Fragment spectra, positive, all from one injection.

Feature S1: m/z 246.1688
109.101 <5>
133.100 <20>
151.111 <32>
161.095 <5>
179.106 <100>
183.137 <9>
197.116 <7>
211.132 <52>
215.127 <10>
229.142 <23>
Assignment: The ion is C12H24NO4+. RT 6.8 min.
Peak formulas, by exact mass: 109.101 = C8H13+ | 133.100 = C10H13+ | 151.111 = C10H15O+ (loss of C2H9NO3) | 161.095 = C11H13O+ (loss of CH11NO3) | 179.106 = C11H15O2+ (loss of CH9NO2) | 183.137 = C11H19O2+ (loss of CH5NO2) | 197.116 = C11H17O3+ (loss of CH7NO) | 211.132 = C12H19O3+ (loss of H2O + NH3) | 215.127 = C11H19O4+ (loss of CH5N) | 229.142 = C12H21O4+ (loss of NH3)

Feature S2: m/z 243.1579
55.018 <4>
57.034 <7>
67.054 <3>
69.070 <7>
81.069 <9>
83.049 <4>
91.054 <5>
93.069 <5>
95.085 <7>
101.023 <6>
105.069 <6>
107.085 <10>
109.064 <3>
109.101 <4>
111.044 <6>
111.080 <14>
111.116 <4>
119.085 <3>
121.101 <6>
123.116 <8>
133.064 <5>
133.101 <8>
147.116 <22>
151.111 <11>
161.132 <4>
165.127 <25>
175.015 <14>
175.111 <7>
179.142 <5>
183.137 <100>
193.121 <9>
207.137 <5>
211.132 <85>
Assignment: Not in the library, but it fragments like Methyl jasmonate (CCC=CCC1C(=O)CCC1CC(=O)OC) offset by +18.0106 = +H2O. That gives C13H23O4+. The formula is firmer than the structure. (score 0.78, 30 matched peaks). RT 6.8 min.
Peak formulas, by exact mass: 57.034 = C3H5O+ | 67.054 = C5H7+ | 69.070 = C5H9+ | 81.069 = C6H9+ | 83.049 = C5H7O+ | 91.054 = C7H7+ | 93.069 = C7H9+ | 95.085 = C7H11+ | 105.069 = C8H9+ | 107.085 = C8H11+ | 109.064 = C7H9O+ | 109.101 = C8H13+ | 111.080 = C7H11O+ | 119.085 = C9H11+ | 121.101 = C9H13+ | 123.116 = C9H15+ | 133.101 = C10H13+ | 147.116 = C11H15+ (loss of C2H8O4) | 151.111 = C10H15O+ (loss of C3H8O3) | 161.132 = C12H17+ (loss of CH6O4) | 165.127 = C11H17O+ (loss of C2H6O3) | 175.111 = C12H15O+ (loss of CH8O3) | 179.142 = C12H19O+ (loss of CH2O2 + H2O) | 183.137 = C11H19O2+ (loss of C2H4O2) | 193.121 = C12H17O2+ (loss of CH6O2) | 207.137 = C13H19O2+ (loss of 2 H2O) | 211.132 = C12H19O3+ (loss of CH4O)

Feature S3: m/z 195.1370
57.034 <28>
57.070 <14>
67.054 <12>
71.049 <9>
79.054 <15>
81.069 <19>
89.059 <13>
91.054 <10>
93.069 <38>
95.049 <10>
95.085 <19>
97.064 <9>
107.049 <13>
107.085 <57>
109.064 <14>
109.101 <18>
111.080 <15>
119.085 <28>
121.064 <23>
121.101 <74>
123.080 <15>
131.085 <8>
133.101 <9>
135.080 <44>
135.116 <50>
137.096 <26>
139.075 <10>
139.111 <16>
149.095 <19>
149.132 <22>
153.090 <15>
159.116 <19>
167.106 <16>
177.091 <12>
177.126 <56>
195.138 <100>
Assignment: The ion is C12H19O2+. RT 6.8 min.
Peak formulas, by exact mass: 57.034 = C3H5O+ | 57.070 = C4H9+ | 67.054 = C5H7+ | 71.049 = C4H7O+ | 79.054 = C6H7+ | 81.069 = C6H9+ | 91.054 = C7H7+ | 93.069 = C7H9+ | 95.049 = C6H7O+ | 95.085 = C7H11+ | 97.064 = C6H9O+ (loss of C6H10O) | 107.049 = C7H7O+ (loss of C5H12O) | 107.085 = C8H11+ (loss of C4H8O2) | 109.064 = C7H9O+ (loss of C5H10O) | 109.101 = C8H13+ (loss of C4H6O2) | 111.080 = C7H11O+ (loss of C5H8O) | 119.085 = C9H11+ (loss of C3H8O2) | 121.064 = C8H9O+ (loss of C4H10O) | 121.101 = C9H13+ (loss of C3H6O2) | 123.080 = C8H11O+ (loss of C4H8O) | 131.085 = C10H11+ (loss of C2H8O2) | 133.101 = C10H13+ (loss of C2H6O2) | 135.080 = C9H11O+ (loss of C3H8O) | 135.116 = C10H15+ (loss of C2H4O2) | 137.096 = C9H13O+ (loss of C3H6O) | 139.075 = C8H11O2+ (loss of C4H8) | 139.111 = C9H15O+ (loss of C3H4O) | 149.095 = C10H13O+ (loss of C2H6O) | 149.132 = C11H17+ (loss of CH2O2) | 153.090 = C9H13O2+ (loss of C3H6) | 159.116 = C12H15+ (loss of 2 H2O) | 167.106 = C10H15O2+ (loss of C2H4) | 177.126 = C12H17O+ (loss of H2O) | 195.138 = precursor

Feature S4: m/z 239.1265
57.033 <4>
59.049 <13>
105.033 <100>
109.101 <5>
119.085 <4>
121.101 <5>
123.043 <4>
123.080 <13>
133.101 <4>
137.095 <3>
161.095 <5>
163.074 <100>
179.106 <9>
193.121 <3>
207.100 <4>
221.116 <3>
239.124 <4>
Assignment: C13H19O4+; most likely C13H18O4 as [M+H]+. No structure assigned. RT 6.8 min.
Peak formulas, by exact mass: 57.033 = C3H5O+ | 59.049 = C3H7O+ | 105.033 = C7H5O+ | 109.101 = C8H13+ | 119.085 = C9H11+ | 121.101 = C9H13+ | 123.080 = C8H11O+ | 161.095 = C11H13O+ (loss of C2H6O3) | 163.074 = C10H11O2+ (loss of C3H8O2) | 179.106 = C11H15O2+ (loss of C2H4O2) | 239.124 = precursor

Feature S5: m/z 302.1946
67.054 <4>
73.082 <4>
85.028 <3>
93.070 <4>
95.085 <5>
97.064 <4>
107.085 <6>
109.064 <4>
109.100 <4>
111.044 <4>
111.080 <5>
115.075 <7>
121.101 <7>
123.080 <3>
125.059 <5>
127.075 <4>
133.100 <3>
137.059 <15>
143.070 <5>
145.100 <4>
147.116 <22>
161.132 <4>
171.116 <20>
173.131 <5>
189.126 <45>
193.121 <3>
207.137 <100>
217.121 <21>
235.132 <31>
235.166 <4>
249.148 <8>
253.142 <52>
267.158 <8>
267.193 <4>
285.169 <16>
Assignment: The ion is C15H28NO5+. RT 6.8 min.
Peak formulas, by exact mass: 67.054 = C5H7+ | 93.070 = C7H9+ | 95.085 = C7H11+ | 107.085 = C8H11+ | 111.080 = C7H11O+ | 115.075 = C6H11O2+ | 121.101 = C9H13+ | 125.059 = C7H9O2+ | 137.059 = C8H9O2+ | 143.070 = C7H11O3+ | 145.100 = C11H13+ | 147.116 = C11H15+ | 161.132 = C12H17+ | 171.116 = C13H15+ | 173.131 = C13H17+ | 189.126 = C13H17O+ | 207.137 = C13H19O2+ (loss of C2H9NO3) | 217.121 = C14H17O2+ (loss of CH11NO3) | 235.132 = C14H19O3+ (loss of CH9NO2) | 249.148 = C15H21O3+ (loss of 2 H2O + NH3) | 253.142 = C14H21O4+ (loss of CH7NO) | 267.158 = C15H23O4+ (loss of H2O + NH3) | 285.169 = C15H25O5+ (loss of NH3)

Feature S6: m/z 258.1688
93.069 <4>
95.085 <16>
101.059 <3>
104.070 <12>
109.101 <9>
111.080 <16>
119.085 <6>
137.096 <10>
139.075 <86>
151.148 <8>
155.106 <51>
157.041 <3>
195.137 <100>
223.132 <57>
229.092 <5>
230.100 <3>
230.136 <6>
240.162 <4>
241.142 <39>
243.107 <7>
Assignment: The ion is C13H24NO4+. RT 6.8 min.
Peak formulas, by exact mass: 95.085 = C7H11+ | 109.101 = C8H13+ | 111.080 = C7H11O+ | 119.085 = C9H11+ | 137.096 = C9H13O+ | 139.075 = C8H11O2+ | 151.148 = C11H19+ | 155.106 = C9H15O2+ | 195.137 = C12H19O2+ (loss of CH5NO2) | 223.132 = C13H19O3+ (loss of H2O + NH3) | 241.142 = C13H21O4+ (loss of NH3)

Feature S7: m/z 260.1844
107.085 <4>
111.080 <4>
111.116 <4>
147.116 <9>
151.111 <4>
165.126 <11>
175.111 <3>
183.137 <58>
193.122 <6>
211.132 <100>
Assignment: The ion is C13H26NO4+. RT 6.8 min.
Peak formulas, by exact mass: 147.116 = C11H15+ | 165.126 = C11H17O+ (loss of C2H9NO3) | 183.137 = C11H19O2+ (loss of C2H7NO2) | 193.122 = C12H17O2+ (loss of CH9NO2) | 211.132 = C12H19O3+ (loss of CH7NO)

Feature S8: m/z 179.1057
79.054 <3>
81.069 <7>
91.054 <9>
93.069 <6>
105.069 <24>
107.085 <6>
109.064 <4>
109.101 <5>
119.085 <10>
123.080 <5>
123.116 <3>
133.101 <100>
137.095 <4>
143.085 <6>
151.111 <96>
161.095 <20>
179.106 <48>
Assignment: The ion is C11H15O2+. RT 6.8 min.
Peak formulas, by exact mass: 81.069 = C6H9+ (loss of C5H6O2) | 91.054 = C7H7+ (loss of C4H8O2) | 93.069 = C7H9+ (loss of C4H6O2) | 105.069 = C8H9+ (loss of C3H6O2) | 107.085 = C8H11+ (loss of C3H4O2) | 109.064 = C7H9O+ (loss of C4H6O) | 109.101 = C8H13+ (loss of C3H2O2) | 119.085 = C9H11+ (loss of C2H4O2) | 123.080 = C8H11O+ (loss of C3H4O) | 133.101 = C10H13+ (loss of CH2O2) | 137.095 = C9H13O+ (loss of C2H2O) | 143.085 = C11H11+ (loss of 2 H2O) | 151.111 = C10H15O+ (loss of CO) | 161.095 = C11H13O+ (loss of H2O) | 179.106 = precursor

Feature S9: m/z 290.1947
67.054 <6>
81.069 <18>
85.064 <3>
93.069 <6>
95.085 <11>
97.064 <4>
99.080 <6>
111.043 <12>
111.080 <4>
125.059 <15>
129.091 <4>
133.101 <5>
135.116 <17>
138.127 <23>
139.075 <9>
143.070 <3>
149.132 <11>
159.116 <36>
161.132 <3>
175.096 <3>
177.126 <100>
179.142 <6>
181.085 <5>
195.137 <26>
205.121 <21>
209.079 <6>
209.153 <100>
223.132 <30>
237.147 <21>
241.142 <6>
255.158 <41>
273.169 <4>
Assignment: The ion is C14H28NO5+. RT 6.8 min.
Peak formulas, by exact mass: 67.054 = C5H7+ | 81.069 = C6H9+ | 93.069 = C7H9+ | 95.085 = C7H11+ | 97.064 = C6H9O+ | 99.080 = C6H11O+ | 111.043 = C6H7O2+ | 111.080 = C7H11O+ | 125.059 = C7H9O2+ | 133.101 = C10H13+ | 135.116 = C10H15+ | 139.075 = C8H11O2+ | 149.132 = C11H17+ | 159.116 = C12H15+ | 177.126 = C12H17O+ | 179.142 = C12H19O+ | 195.137 = C12H19O2+ (loss of C2H9NO3) | 205.121 = C13H17O2+ (loss of CH11NO3) | 209.153 = C13H21O2+ (loss of CH7NO3) | 223.132 = C13H19O3+ (loss of CH9NO2) | 237.147 = C14H21O3+ (loss of 2 H2O + NH3) | 241.142 = C13H21O4+ (loss of CH7NO) | 255.158 = C14H23O4+ (loss of H2O + NH3)

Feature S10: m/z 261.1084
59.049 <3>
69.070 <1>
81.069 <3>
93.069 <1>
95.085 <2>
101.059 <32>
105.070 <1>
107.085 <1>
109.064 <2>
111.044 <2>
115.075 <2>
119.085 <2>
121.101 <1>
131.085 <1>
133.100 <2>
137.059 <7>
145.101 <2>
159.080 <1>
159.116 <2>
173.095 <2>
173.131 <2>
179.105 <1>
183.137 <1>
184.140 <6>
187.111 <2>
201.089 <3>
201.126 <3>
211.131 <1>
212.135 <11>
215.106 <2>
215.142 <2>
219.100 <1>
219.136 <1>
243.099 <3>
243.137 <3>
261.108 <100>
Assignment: C13H18NaO4+; most likely C13H18O4 as [M+Na]+. No structure assigned. RT 6.8 min.
Peak formulas, by exact mass: 59.049 = C3H7O+ | 69.070 = C5H9+ | 81.069 = C6H9+ | 95.085 = C7H11+ | 101.059 = C5H9O2+ | 105.070 = C8H9+ | 107.085 = C8H11+ | 109.064 = C7H9O+ | 111.044 = C6H7O2+ | 115.075 = C6H11O2+ | 119.085 = C9H11+ | 133.100 = C10H13+ | 137.059 = C8H9O2+ | 145.101 = C11H13+ | 159.116 = C12H15+ | 173.095 = C12H13O+ (loss of CH5NaO3) | 179.105 = C11H15O2+ (loss of C2H3NaO2) | 187.111 = C13H15O+ (loss of H3NaO3) | 201.089 = C13H13O2+ (loss of H5NaO2) | 219.100 = C13H15O3+ (loss of H3NaO) | 261.108 = precursor

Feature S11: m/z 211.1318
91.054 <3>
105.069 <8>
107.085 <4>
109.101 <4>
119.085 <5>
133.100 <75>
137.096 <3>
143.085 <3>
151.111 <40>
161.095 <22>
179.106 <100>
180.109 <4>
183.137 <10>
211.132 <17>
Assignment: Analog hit: Methyl jasmonate | CCC=CCC1C(=O)CCC1CC(=O)OC | [M+H]+ | delta -14.0157 | -CH2. Likely C12H18O3, observed as [M+H]+. Reads as one CH2 fewer (demethylated form or lower homolog). Treat the relationship as a lead only. Possibly an in-source product of S7. RT 6.8 min.
Peak formulas, by exact mass: 91.054 = C7H7+ | 105.069 = C8H9+ | 107.085 = C8H11+ | 109.101 = C8H13+ | 119.085 = C9H11+ (loss of C3H8O3) | 133.100 = C10H13+ (loss of C2H6O3) | 137.096 = C9H13O+ (loss of C3H6O2) | 151.111 = C10H15O+ (loss of C2H4O2) | 161.095 = C11H13O+ (loss of CH6O2) | 179.106 = C11H15O2+ (loss of CH4O) | 211.132 = precursor

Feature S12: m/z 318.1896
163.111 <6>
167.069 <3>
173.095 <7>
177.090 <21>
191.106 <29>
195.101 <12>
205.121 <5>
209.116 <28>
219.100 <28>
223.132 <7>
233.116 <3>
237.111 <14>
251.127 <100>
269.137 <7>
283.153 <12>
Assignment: C15H28NO6+; most likely C15H24O6 as [M+NH4]+. No structure assigned. RT 6.8 min.
Peak formulas, by exact mass: 163.111 = C11H15O+ | 173.095 = C12H13O+ | 191.106 = C12H15O2+ | 205.121 = C13H17O2+ | 209.116 = C12H17O3+ | 219.100 = C13H15O3+ (loss of C2H13NO3) | 223.132 = C13H19O3+ (loss of C2H9NO3) | 237.111 = C13H17O4+ (loss of C2H11NO2) | 251.127 = C14H19O4+ (loss of CH9NO2) | 269.137 = C14H21O5+ (loss of CH7NO) | 283.153 = C15H23O5+ (loss of H2O + NH3)

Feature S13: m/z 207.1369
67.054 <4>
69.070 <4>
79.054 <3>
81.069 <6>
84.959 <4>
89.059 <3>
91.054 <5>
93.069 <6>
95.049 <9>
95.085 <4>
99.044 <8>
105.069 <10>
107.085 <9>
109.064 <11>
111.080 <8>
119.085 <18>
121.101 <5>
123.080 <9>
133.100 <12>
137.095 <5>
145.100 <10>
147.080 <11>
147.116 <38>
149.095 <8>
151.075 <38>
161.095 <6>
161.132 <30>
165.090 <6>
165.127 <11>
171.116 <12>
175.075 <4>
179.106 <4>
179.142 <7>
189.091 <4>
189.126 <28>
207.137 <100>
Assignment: The ion is C13H19O2+. RT 6.8 min.
Peak formulas, by exact mass: 67.054 = C5H7+ | 69.070 = C5H9+ | 79.054 = C6H7+ | 81.069 = C6H9+ | 91.054 = C7H7+ | 93.069 = C7H9+ | 95.049 = C6H7O+ | 95.085 = C7H11+ | 99.044 = C5H7O2+ | 105.069 = C8H9+ | 107.085 = C8H11+ | 109.064 = C7H9O+ (loss of C6H10O) | 111.080 = C7H11O+ (loss of C6H8O) | 119.085 = C9H11+ (loss of C4H8O2) | 121.101 = C9H13+ (loss of C4H6O2) | 123.080 = C8H11O+ (loss of C5H8O) | 133.100 = C10H13+ (loss of C3H6O2) | 137.095 = C9H13O+ (loss of C4H6O) | 145.100 = C11H13+ (loss of C2H6O2) | 147.080 = C10H11O+ (loss of C3H8O) | 147.116 = C11H15+ (loss of C2H4O2) | 149.095 = C10H13O+ (loss of C3H6O) | 151.075 = C9H11O2+ (loss of C4H8) | 161.095 = C11H13O+ (loss of C2H6O) | 161.132 = C12H17+ (loss of CH2O2) | 165.090 = C10H13O2+ (loss of C3H6) | 165.127 = C11H17O+ (loss of C2H2O) | 171.116 = C13H15+ (loss of 2 H2O) | 179.106 = C11H15O2+ (loss of C2H4) | 179.142 = C12H19O+ (loss of CO) | 189.126 = C13H17O+ (loss of H2O) | 207.137 = precursor

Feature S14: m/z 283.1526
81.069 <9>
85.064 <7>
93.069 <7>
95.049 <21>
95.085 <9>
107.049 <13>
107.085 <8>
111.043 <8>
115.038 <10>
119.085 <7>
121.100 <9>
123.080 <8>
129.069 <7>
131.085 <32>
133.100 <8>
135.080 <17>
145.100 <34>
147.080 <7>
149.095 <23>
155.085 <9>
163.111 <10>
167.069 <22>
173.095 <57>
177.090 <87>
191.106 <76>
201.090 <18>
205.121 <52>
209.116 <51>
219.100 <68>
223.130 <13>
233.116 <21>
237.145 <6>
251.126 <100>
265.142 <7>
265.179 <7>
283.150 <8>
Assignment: The ion is C15H23O5+. RT 6.8 min.
Peak formulas, by exact mass: 81.069 = C6H9+ | 85.064 = C5H9O+ | 93.069 = C7H9+ | 95.049 = C6H7O+ | 95.085 = C7H11+ | 107.049 = C7H7O+ | 107.085 = C8H11+ | 111.043 = C6H7O2+ | 115.038 = C5H7O3+ | 119.085 = C9H11+ | 121.100 = C9H13+ | 123.080 = C8H11O+ | 129.069 = C10H9+ | 131.085 = C10H11+ | 133.100 = C10H13+ | 135.080 = C9H11O+ | 145.100 = C11H13+ | 147.080 = C10H11O+ | 149.095 = C10H13O+ | 155.085 = C12H11+ | 163.111 = C11H15O+ | 167.069 = C9H11O3+ | 173.095 = C12H13O+ | 177.090 = C11H13O2+ | 191.106 = C12H15O2+ (loss of C3H8O3) | 201.090 = C13H13O2+ (loss of C2H10O3) | 205.121 = C13H17O2+ (loss of C2H6O3) | 209.116 = C12H17O3+ (loss of C3H6O2) | 219.100 = C13H15O3+ (loss of C2H8O2) | 233.116 = C14H17O3+ (loss of CH6O2) | 251.126 = C14H19O4+ (loss of CH4O) | 265.142 = C15H21O4+ (loss of H2O) | 283.150 = precursor

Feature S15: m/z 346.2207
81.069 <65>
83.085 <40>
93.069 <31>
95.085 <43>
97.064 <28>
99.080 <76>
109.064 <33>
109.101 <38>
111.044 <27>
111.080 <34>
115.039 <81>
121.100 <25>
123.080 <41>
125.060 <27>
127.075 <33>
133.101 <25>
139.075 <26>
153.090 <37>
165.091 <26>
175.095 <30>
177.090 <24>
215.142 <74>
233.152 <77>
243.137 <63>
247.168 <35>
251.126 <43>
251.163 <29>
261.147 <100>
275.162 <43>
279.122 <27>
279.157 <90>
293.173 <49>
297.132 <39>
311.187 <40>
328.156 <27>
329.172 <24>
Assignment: The ion is C17H32NO6+. RT 6.9 min.
Peak formulas, by exact mass: 81.069 = C6H9+ | 83.085 = C6H11+ | 93.069 = C7H9+ | 95.085 = C7H11+ | 97.064 = C6H9O+ | 99.080 = C6H11O+ | 109.064 = C7H9O+ | 109.101 = C8H13+ | 111.044 = C6H7O2+ | 111.080 = C7H11O+ | 115.039 = C5H7O3+ | 121.100 = C9H13+ | 123.080 = C8H11O+ | 125.060 = C7H9O2+ | 127.075 = C7H11O2+ | 133.101 = C10H13+ | 139.075 = C8H11O2+ | 153.090 = C9H13O2+ | 165.091 = C10H13O2+ | 175.095 = C8H15O4+ | 177.090 = C11H13O2+ | 215.142 = C15H19O+ | 233.152 = C15H21O2+ | 243.137 = C16H19O2+ | 247.168 = C16H23O2+ (loss of CH9NO4) | 251.126 = C14H19O4+ (loss of C3H13NO2) | 251.163 = C15H23O3+ (loss of C2H9NO3) | 261.147 = C16H21O3+ (loss of CH11NO3) | 275.162 = C17H23O3+ (loss of H9NO3) | 279.157 = C16H23O4+ (loss of CH9NO2) | 293.173 = C17H25O4+ (loss of 2 H2O + NH3)

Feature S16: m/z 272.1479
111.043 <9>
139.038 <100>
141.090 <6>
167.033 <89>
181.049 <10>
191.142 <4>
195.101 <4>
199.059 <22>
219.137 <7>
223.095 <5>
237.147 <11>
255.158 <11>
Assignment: C13H22NO5+; most likely C13H18O5 as [M+NH4]+. No structure assigned. RT 6.9 min.
Peak formulas, by exact mass: 111.043 = C6H7O2+ | 139.038 = C7H7O3+ | 141.090 = C8H13O2+ | 199.059 = C9H11O5+ (loss of C4H11N) | 223.095 = C12H15O4+ (loss of CH7NO)

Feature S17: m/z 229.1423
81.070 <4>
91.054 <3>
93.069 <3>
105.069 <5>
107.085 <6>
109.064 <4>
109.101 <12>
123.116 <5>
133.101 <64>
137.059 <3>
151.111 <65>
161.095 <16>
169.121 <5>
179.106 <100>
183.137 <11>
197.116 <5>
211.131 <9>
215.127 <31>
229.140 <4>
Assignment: The ion is C12H21O4+. RT 6.9 min.
Peak formulas, by exact mass: 105.069 = C8H9+ | 107.085 = C8H11+ | 109.101 = C8H13+ | 123.116 = C9H15+ | 133.101 = C10H13+ (loss of C2H8O4) | 151.111 = C10H15O+ (loss of C2H6O3) | 161.095 = C11H13O+ (loss of CH8O3) | 169.121 = C10H17O2+ (loss of C2H4O2) | 179.106 = C11H15O2+ (loss of CH6O2) | 183.137 = C11H19O2+ (loss of CH2O2) | 197.116 = C11H17O3+ (loss of CH4O) | 211.131 = C12H19O3+ (loss of H2O) | 215.127 = C11H19O4+ (loss of CH2) | 229.140 = precursor

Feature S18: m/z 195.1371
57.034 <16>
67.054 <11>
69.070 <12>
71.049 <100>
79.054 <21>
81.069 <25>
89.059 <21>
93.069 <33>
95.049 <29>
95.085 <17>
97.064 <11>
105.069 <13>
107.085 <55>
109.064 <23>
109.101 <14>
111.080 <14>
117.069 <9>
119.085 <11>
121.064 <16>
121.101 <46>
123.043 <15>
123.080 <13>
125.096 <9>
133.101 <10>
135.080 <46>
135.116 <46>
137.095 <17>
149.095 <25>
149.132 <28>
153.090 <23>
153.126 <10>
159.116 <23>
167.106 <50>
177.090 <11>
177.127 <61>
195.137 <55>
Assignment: The ion is C12H19O2+. RT 6.9 min.
Peak formulas, by exact mass: 57.034 = C3H5O+ | 67.054 = C5H7+ | 69.070 = C5H9+ | 71.049 = C4H7O+ | 79.054 = C6H7+ | 81.069 = C6H9+ | 93.069 = C7H9+ | 95.049 = C6H7O+ | 95.085 = C7H11+ | 97.064 = C6H9O+ (loss of C6H10O) | 105.069 = C8H9+ (loss of C4H10O2) | 107.085 = C8H11+ (loss of C4H8O2) | 109.064 = C7H9O+ (loss of C5H10O) | 109.101 = C8H13+ (loss of C4H6O2) | 111.080 = C7H11O+ (loss of C5H8O) | 117.069 = C9H9+ (loss of C3H10O2) | 119.085 = C9H11+ (loss of C3H8O2) | 121.064 = C8H9O+ (loss of C4H10O) | 121.101 = C9H13+ (loss of C3H6O2) | 123.043 = C7H7O2+ (loss of C5H12) | 123.080 = C8H11O+ (loss of C4H8O) | 125.096 = C8H13O+ (loss of C4H6O) | 133.101 = C10H13+ (loss of C2H6O2) | 135.080 = C9H11O+ (loss of C3H8O) | 135.116 = C10H15+ (loss of C2H4O2) | 137.095 = C9H13O+ (loss of C3H6O) | 149.095 = C10H13O+ (loss of C2H6O) | 149.132 = C11H17+ (loss of CH2O2) | 153.090 = C9H13O2+ (loss of C3H6) | 153.126 = C10H17O+ (loss of C2H2O) | 159.116 = C12H15+ (loss of 2 H2O) | 167.106 = C10H15O2+ (loss of C2H4) | 177.127 = C12H17O+ (loss of H2O) | 195.137 = precursor

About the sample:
Source given for the study: environmental samples
Sample: material: algae extract 45% in marine DOM; method: laboratory 30; extract: PPL solid-phase extraction
Title: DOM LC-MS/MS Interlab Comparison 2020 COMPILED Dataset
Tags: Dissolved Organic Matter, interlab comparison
